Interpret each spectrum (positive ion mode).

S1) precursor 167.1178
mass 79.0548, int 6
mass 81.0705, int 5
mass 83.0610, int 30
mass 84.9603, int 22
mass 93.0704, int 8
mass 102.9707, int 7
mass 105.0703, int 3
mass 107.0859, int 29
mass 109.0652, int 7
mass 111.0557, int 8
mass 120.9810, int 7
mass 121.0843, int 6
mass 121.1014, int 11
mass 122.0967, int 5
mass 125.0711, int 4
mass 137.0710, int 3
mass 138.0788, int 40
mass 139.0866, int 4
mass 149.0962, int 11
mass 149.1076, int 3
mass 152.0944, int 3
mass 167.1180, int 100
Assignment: Likely formula C9H14N2O ([M+H]+, ion C9H15N2O+). Confidence 0.95. Retention time: 9.3 min.
Peaks:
  167.1180 C9H15N2O+ precursor
  149.1076 C9H13N2+ loss of H2O
  139.0866 C7H11N2O+ loss of C2H4
  138.0788 C7H10N2O+•
  137.0710 C7H9N2O+ loss of C2H6
  125.0711 C6H9N2O+ loss of C3H6
  122.0967 C8H12N+ loss of CH3NO
  111.0557 C5H7N2O+ loss of C4H8
  109.0652 C7H9O+ loss of C2H6N2
  107.0859 C8H11+ loss of CH4N2O
  105.0703 C8H9+ loss of CH6N2O
  93.0704 C7H9+ loss of C2H6N2O
  83.0610 C4H7N2+ loss of C5H8O
  81.0705 C6H9+ loss of C3H6N2O
  79.0548 C6H7+ loss of C3H8N2O
Structure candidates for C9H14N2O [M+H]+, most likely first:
  CCC(C)c1nccnc1OC, p=0.30
  something else, p=0.70

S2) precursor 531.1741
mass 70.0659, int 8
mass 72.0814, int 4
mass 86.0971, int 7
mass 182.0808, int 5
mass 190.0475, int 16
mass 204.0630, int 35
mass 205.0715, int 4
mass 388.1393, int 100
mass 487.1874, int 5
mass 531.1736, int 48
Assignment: Formula only (level 4): C22H23FN8O7, [M+H]+. Retention time: 11.7 min.
Peaks:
  531.1736 C22H24FN8O7+ precursor
  487.1874 C21H24FN8O5+ loss of CO2
  86.0971 C5H12N+
  72.0814 C4H10N+
  70.0659 C4H8N+

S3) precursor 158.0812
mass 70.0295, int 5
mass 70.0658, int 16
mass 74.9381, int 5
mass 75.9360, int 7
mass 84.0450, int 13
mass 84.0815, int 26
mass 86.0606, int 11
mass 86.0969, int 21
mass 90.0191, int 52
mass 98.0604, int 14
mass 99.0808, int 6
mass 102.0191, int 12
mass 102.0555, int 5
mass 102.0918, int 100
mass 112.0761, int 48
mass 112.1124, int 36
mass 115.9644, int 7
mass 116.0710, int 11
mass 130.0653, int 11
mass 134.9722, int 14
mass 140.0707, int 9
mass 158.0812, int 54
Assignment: Likely formula C7H11NO3 ([M+H]+, ion C7H12NO3+). Confidence 0.76. Retention time: 11.4 min.
Peaks:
  158.0812 C7H12NO3+ precursor
  140.0707 C7H10NO2+ loss of H2O
  116.0710 C5H10NO2+ loss of C2H2O
  112.0761 C6H10NO+ loss of CH2O2
  102.0918 C5H12NO+ loss of C2O2
  102.0555 C4H8NO2+ loss of C3H4O
  102.0191 C3H4NO3+ loss of C4H8
  99.0808 C6H11O+ loss of CHNO2
  98.0604 C5H8NO+ loss of C2H4O2
  90.0191 C2H4NO3+ loss of C5H8
  86.0969 C5H12N+ loss of C2O3
  86.0606 C4H8NO+ loss of C3H4O2
  84.0815 C5H10N+ loss of C2H2O3
  84.0450 C4H6NO+ loss of C3H6O2
  70.0658 C4H8N+ loss of C3H4O3
  70.0295 C3H4NO+ loss of C4H8O2

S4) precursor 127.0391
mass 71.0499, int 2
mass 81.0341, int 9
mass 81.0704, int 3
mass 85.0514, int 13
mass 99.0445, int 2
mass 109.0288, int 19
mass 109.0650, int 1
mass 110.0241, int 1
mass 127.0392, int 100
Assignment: Composition C6H7O3+; not identified further. Likely class: Phenols. Confidence 1.00. Retention time: 11.0 min.
Peaks:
  127.0392 C6H7O3+ precursor
  109.0288 C6H5O2+ loss of H2O
  99.0445 C5H7O2+ loss of CO
  81.0341 C5H5O+ loss of CH2O2
  71.0499 C4H7O+ loss of C2O2

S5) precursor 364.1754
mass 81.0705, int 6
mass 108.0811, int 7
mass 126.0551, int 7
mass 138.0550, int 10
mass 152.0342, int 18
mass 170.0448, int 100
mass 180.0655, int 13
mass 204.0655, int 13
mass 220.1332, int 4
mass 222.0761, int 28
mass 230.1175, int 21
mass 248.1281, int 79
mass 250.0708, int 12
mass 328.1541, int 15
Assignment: Likely formula C19H25NO6 ([M+H]+, ion C19H26NO6+). Confidence 0.96. Retention time: 11.5 min.
Peaks:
  328.1541 C19H22NO4+ loss of 2 H2O
  250.0708 C12H12NO5+
  248.1281 C14H18NO3+
  230.1175 C14H16NO2+
  222.0761 C11H12NO4+
  220.1332 C13H18NO2+
  204.0655 C11H10NO3+
  180.0655 C9H10NO3+
  170.0448 C7H8NO4+
  152.0342 C7H6NO3+
  138.0550 C7H8NO2+
  126.0551 C6H8NO2+
  108.0811 C7H10N+
  81.0705 C6H9+

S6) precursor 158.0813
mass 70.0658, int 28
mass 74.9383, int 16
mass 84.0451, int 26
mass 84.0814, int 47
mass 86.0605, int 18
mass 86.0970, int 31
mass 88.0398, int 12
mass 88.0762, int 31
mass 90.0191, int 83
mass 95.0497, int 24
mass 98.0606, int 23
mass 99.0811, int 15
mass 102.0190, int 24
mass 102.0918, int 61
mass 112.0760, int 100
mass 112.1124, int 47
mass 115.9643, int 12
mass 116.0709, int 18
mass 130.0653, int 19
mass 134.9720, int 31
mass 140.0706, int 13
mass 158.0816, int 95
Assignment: Likely formula C7H11NO3 ([M+H]+, ion C7H12NO3+). Confidence 0.75. Retention time: 10.5 min.
Peaks:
  158.0816 C7H12NO3+ precursor
  140.0706 C7H10NO2+ loss of H2O
  116.0709 C5H10NO2+ loss of C2H2O
  112.0760 C6H10NO+ loss of CH2O2
  102.0918 C5H12NO+ loss of C2O2
  102.0190 C3H4NO3+ loss of C4H8
  99.0811 C6H11O+ loss of CHNO2
  98.0606 C5H8NO+ loss of C2H4O2
  95.0497 C6H7O+ loss of CH5NO2
  90.0191 C2H4NO3+ loss of C5H8
  88.0762 C4H10NO+ loss of C3H2O2
  88.0398 C3H6NO2+ loss of C4H6O
  86.0970 C5H12N+ loss of C2O3
  86.0605 C4H8NO+ loss of C3H4O2
  84.0814 C5H10N+ loss of C2H2O3
  84.0451 C4H6NO+ loss of C3H6O2
  70.0658 C4H8N+ loss of C3H4O3

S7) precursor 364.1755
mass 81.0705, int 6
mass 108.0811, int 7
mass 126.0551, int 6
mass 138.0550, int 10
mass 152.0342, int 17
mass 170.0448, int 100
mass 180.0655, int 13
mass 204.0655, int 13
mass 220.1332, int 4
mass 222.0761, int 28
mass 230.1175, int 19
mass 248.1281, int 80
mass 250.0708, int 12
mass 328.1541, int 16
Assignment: Likely formula C19H25NO6 ([M+H]+, ion C19H26NO6+). Confidence 0.96. Retention time: 11.1 min.
Peaks:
  328.1541 C19H22NO4+ loss of 2 H2O
  250.0708 C12H12NO5+
  248.1281 C14H18NO3+
  230.1175 C14H16NO2+
  222.0761 C11H12NO4+
  220.1332 C13H18NO2+
  204.0655 C11H10NO3+
  180.0655 C9H10NO3+
  170.0448 C7H8NO4+
  152.0342 C7H6NO3+
  138.0550 C7H8NO2+
  126.0551 C6H8NO2+
  108.0811 C7H10N+
  81.0705 C6H9+

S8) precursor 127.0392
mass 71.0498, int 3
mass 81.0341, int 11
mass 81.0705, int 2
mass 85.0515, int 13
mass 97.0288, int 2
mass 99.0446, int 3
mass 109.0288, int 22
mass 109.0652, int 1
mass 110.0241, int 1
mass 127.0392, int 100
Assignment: Composition C6H7O3+; not identified further. Likely class: Phenols. Confidence 1.00. Retention time: 10.6 min.
Peaks:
  127.0392 C6H7O3+ precursor
  109.0288 C6H5O2+ loss of H2O
  99.0446 C5H7O2+ loss of CO
  97.0288 C5H5O2+ loss of CH2O
  81.0341 C5H5O+ loss of CH2O2
  71.0498 C4H7O+ loss of C2O2

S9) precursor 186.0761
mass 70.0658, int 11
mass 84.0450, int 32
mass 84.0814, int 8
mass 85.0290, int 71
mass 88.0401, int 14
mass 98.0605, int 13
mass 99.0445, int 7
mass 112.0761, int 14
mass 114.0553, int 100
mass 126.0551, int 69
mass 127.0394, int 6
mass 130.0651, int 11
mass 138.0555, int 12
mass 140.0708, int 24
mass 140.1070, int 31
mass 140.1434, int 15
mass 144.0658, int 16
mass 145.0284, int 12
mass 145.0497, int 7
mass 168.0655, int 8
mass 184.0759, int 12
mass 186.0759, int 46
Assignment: Composition C8H12NO4+; not identified further. Confidence 1.00. Retention time: 10.7 min.
Peaks:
  186.0759 C8H12NO4+ precursor
  168.0655 C8H10NO3+ loss of H2O
  145.0497 C6H9O4+ loss of C2H3N
  144.0658 C6H10NO3+ loss of C2H2O
  140.0708 C7H10NO2+ loss of CH2O2
  138.0555 C7H8NO2+ loss of CH4O2
  127.0394 C6H7O3+ loss of C2H5NO
  126.0551 C6H8NO2+ loss of C2H4O2
  114.0553 C5H8NO2+ loss of C3H4O2
  112.0761 C6H10NO+ loss of C2H2O3
  99.0445 C5H7O2+ loss of C3H5NO2
  98.0605 C5H8NO+ loss of C3H4O3
  88.0401 C3H6NO2+ loss of C5H6O2
  85.0290 C4H5O2+
  84.0814 C5H10N+
  84.0450 C4H6NO+
  70.0658 C4H8N+

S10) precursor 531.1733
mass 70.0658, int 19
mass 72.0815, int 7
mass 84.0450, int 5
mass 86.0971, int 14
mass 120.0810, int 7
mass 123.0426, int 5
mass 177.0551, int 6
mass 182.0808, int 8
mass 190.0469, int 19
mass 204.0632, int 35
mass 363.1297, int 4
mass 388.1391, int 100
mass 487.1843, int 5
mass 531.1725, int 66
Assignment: Formula only (level 4): C22H23FN8O7, [M+H]+. Retention time: 10.9 min.
Peaks:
  531.1725 C22H24FN8O7+ precursor
  487.1843 C21H24FN8O5+ loss of CO2
  363.1297 C16H19N4O6+
  177.0551 C10H9O3+
  120.0810 C8H10N+
  86.0971 C5H12N+
  84.0450 C4H6NO+
  72.0815 C4H10N+
  70.0658 C4H8N+

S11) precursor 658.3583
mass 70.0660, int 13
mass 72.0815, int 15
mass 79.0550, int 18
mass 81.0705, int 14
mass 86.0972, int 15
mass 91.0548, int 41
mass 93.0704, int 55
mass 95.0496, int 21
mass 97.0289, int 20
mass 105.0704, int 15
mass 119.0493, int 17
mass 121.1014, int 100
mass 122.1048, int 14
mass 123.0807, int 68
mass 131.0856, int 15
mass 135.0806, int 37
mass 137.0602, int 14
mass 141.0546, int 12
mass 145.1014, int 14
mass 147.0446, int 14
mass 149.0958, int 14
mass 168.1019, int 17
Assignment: Composition C36H52NO10+; not identified further. Confidence 0.97. Retention time: 9.6 min.
Peaks:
  168.1019 C9H14NO2+
  149.0958 C10H13O+
  147.0446 C9H7O2+
  145.1014 C11H13+
  141.0546 C7H9O3+
  137.0602 C8H9O2+
  135.0806 C9H11O+
  131.0856 C10H11+
  123.0807 C8H11O+
  121.1014 C9H13+
  119.0493 C8H7O+
  105.0704 C8H9+
  97.0289 C5H5O2+
  95.0496 C6H7O+
  93.0704 C7H9+
  91.0548 C7H7+
  86.0972 C5H12N+
  81.0705 C6H9+
  79.0550 C6H7+
  72.0815 C4H10N+
  70.0660 C4H8N+

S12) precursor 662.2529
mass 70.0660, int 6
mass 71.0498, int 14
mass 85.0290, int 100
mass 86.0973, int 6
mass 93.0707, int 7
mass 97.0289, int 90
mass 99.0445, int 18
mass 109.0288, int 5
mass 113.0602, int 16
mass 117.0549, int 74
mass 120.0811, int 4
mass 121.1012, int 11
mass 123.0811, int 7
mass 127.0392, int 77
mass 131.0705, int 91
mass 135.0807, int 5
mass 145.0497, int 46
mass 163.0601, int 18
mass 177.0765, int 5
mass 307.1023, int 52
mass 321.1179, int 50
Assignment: Likely formula C25H40O19 ([M+NH4]+, ion C25H44NO19+). Confidence 0.99. Retention time: 9.9 min.
Peaks:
  321.1179 C13H21O9+
  307.1023 C12H19O9+
  177.0765 C7H13O5+
  163.0601 C6H11O5+
  145.0497 C6H9O4+
  135.0807 C9H11O+
  131.0705 C6H11O3+
  127.0392 C6H7O3+
  123.0811 C8H11O+
  121.1012 C9H13+
  117.0549 C5H9O3+
  113.0602 C6H9O2+
  109.0288 C6H5O2+
  99.0445 C5H7O2+
  97.0289 C5H5O2+
  93.0707 C7H9+
  85.0290 C4H5O2+
  71.0498 C4H7O+

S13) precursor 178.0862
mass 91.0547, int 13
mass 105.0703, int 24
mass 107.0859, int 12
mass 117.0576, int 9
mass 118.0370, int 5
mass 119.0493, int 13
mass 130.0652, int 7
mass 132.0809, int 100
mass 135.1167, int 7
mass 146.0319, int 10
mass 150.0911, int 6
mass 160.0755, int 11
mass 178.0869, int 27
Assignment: Composition C10H12NO2+; not identified further. Confidence 1.00. Retention time: 10.0 min.
Peaks:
  178.0869 C10H12NO2+ precursor
  160.0755 C10H10NO+ loss of H2O
  150.0911 C9H12NO+ loss of CO
  132.0809 C9H10N+ loss of CH2O2
  130.0652 C9H8N+ loss of CH4O2
  119.0493 C8H7O+ loss of C2H5NO
  107.0859 C8H11+ loss of C2HNO2
  105.0703 C8H9+ loss of C2H3NO2
  91.0547 C7H7+ loss of C3H5NO2

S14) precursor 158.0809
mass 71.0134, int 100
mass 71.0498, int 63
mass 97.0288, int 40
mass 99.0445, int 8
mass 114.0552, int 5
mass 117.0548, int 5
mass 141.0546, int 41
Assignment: Composition C7H12NO3+; not identified further. Confidence 0.99. Retention time: 10.1 min.
Peaks:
  141.0546 C7H9O3+ loss of NH3
  117.0548 C5H9O3+ loss of C2H3N
  114.0552 C5H8NO2+ loss of C2H4O
  99.0445 C5H7O2+ loss of C2H5NO
  97.0288 C5H5O2+ loss of C2H7NO
  71.0498 C4H7O+ loss of C3H5NO2
  71.0134 C3H3O2+ loss of C4H9NO

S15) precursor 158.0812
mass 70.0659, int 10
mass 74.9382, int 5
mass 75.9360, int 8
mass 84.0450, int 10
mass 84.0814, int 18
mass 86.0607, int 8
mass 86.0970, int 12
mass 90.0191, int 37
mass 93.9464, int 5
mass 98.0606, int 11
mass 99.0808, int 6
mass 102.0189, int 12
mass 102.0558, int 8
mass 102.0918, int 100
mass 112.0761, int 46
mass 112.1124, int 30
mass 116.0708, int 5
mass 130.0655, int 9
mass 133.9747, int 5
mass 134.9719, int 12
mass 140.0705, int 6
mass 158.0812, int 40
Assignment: Likely formula C7H11NO3 ([M+H]+, ion C7H12NO3+). Confidence 0.76. Retention time: 11.0 min.
Peaks:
  158.0812 C7H12NO3+ precursor
  140.0705 C7H10NO2+ loss of H2O
  116.0708 C5H10NO2+ loss of C2H2O
  112.0761 C6H10NO+ loss of CH2O2
  102.0918 C5H12NO+ loss of C2O2
  102.0558 C4H8NO2+ loss of C3H4O
  102.0189 C3H4NO3+ loss of C4H8
  99.0808 C6H11O+ loss of CHNO2
  98.0606 C5H8NO+ loss of C2H4O2
  90.0191 C2H4NO3+ loss of C5H8
  86.0970 C5H12N+ loss of C2O3
  86.0607 C4H8NO+ loss of C3H4O2
  84.0814 C5H10N+ loss of C2H2O3
  84.0450 C4H6NO+ loss of C3H6O2
  70.0659 C4H8N+ loss of C3H4O3

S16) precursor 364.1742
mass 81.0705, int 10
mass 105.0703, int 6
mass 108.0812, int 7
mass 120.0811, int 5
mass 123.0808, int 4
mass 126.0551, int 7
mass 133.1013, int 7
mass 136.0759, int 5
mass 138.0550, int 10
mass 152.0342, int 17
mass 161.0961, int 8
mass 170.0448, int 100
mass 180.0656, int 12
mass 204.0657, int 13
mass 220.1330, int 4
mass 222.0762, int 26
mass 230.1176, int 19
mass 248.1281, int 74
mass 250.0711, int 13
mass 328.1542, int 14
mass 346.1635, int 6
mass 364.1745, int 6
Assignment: Likely formula C19H25NO6 ([M+H]+, ion C19H26NO6+). Confidence 0.94. Retention time: 9.4 min.
Peaks:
  364.1745 C19H26NO6+ precursor
  328.1542 C19H22NO4+ loss of 2 H2O
  250.0711 C12H12NO5+
  248.1281 C14H18NO3+
  230.1176 C14H16NO2+
  222.0762 C11H12NO4+
  220.1330 C13H18NO2+
  204.0657 C11H10NO3+
  180.0656 C9H10NO3+
  170.0448 C7H8NO4+
  161.0961 C11H13O+
  152.0342 C7H6NO3+
  138.0550 C7H8NO2+
  136.0759 C8H10NO+
  133.1013 C10H13+
  126.0551 C6H8NO2+
  123.0808 C8H11O+
  120.0811 C8H10N+
  108.0812 C7H10N+
  105.0703 C8H9+
  81.0705 C6H9+

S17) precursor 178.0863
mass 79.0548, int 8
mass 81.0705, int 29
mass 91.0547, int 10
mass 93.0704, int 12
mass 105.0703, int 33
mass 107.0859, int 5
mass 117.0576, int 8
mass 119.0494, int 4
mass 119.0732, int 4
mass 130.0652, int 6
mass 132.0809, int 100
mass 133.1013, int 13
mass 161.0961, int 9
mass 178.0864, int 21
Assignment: Composition C10H12NO2+; not identified further. Confidence 1.00. Retention time: 10.4 min.
Peaks:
  178.0864 C10H12NO2+ precursor
  132.0809 C9H10N+ loss of CH2O2
  130.0652 C9H8N+ loss of CH4O2
  119.0494 C8H7O+ loss of C2H5NO
  107.0859 C8H11+ loss of C2HNO2
  105.0703 C8H9+ loss of C2H3NO2
  93.0704 C7H9+ loss of C3H3NO2
  91.0547 C7H7+ loss of C3H5NO2
  81.0705 C6H9+ loss of C4H3NO2
  79.0548 C6H7+ loss of C4H5NO2

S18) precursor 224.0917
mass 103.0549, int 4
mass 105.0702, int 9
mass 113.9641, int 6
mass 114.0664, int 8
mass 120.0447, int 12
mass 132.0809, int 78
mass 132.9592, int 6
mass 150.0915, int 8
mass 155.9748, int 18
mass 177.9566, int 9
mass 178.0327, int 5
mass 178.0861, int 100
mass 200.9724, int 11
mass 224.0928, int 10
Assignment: Likely formula C11H13NO4 ([M+H]+, ion C11H14NO4+). Likely class: Carboxylic acids and derivatives. Confidence 0.94. Retention time: 11.5 min.
Peaks:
  224.0928 C11H14NO4+ precursor
  178.0861 C10H12NO2+ loss of CH2O2
  150.0915 C9H12NO+ loss of C2H2O3
  132.0809 C9H10N+ loss of C2H4O4
  120.0447 C7H6NO+
  105.0702 C8H9+
  103.0549 C8H7+
Structure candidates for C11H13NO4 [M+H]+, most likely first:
  2-(carboxymethylamino)-3-phenylpropanoic acid, O=C(O)CNC(Cc1ccccc1)C(=O)O, p=0.36
  something else, p=0.64

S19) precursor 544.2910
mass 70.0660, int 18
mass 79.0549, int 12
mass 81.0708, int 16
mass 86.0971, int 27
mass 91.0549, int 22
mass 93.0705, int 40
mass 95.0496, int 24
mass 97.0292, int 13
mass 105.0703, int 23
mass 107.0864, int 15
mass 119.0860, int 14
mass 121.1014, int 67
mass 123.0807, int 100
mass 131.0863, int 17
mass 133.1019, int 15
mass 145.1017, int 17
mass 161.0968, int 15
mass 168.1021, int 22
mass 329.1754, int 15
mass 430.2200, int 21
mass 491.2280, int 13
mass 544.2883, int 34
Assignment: Composition C30H42NO8+; not identified further. Confidence 0.98. Retention time: 10.1 min.
Peaks:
  544.2883 C30H42NO8+ precursor
  329.1754 C20H25O4+
  168.1021 C9H14NO2+
  161.0968 C11H13O+
  145.1017 C11H13+
  133.1019 C10H13+
  131.0863 C10H11+
  123.0807 C8H11O+
  121.1014 C9H13+
  119.0860 C9H11+
  107.0864 C8H11+
  105.0703 C8H9+
  97.0292 C5H5O2+
  95.0496 C6H7O+
  93.0705 C7H9+
  91.0549 C7H7+
  86.0971 C5H12N+
  81.0708 C6H9+
  79.0549 C6H7+
  70.0660 C4H8N+

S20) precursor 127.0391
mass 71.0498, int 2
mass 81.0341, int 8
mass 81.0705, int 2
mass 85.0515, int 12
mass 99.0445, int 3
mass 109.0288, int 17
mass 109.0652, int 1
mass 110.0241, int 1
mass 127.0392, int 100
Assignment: Composition C6H7O3+; not identified further. Likely class: Phenols. Confidence 1.00. Retention time: 11.4 min.
Peaks:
  127.0392 C6H7O3+ precursor
  109.0288 C6H5O2+ loss of H2O
  99.0445 C5H7O2+ loss of CO
  81.0341 C5H5O+ loss of CH2O2
  71.0498 C4H7O+ loss of C2O2

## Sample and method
Organism: Streptomyces cattleya
MS platform: Q Exactive
Run details: medium: R5A; genotype: wild type; extract: PBS
Study: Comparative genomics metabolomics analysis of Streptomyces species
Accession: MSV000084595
